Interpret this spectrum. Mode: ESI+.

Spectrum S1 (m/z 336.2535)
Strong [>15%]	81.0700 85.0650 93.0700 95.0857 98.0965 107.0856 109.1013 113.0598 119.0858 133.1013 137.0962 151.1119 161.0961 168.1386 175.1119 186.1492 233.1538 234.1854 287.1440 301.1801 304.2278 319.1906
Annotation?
Composition C20H34NO3+; not identified further. Retention 559 s.
Annotated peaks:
81.0700: C6H9+
85.0650: C5H9O+
93.0700: C7H9+
95.0857: C7H11+
98.0965: C6H12N+
107.0856: C8H11+
109.1013: C8H13+
113.0598: C6H9O2+
119.0858: C9H11+
133.1013: C10H13+
137.0962: C9H13O+
151.1119: C10H15O+
161.0961: C11H13O+
168.1386: C10H18NO+
175.1119: C12H15O+
186.1492: C10H20NO2+
233.1538: C15H21O2+
234.1854: C15H24NO+
304.2278: C19H30NO2+

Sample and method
Source given for the study: environmental samples
Mass spectrometer: Q Exactive
Study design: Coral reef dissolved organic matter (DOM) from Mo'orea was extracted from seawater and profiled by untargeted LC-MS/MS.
Material: seawater DOM (PPL extract)
Setting: coral reef, Mo'orea
Method: Q Exactive LC-MS/MS, PPL extract
Title: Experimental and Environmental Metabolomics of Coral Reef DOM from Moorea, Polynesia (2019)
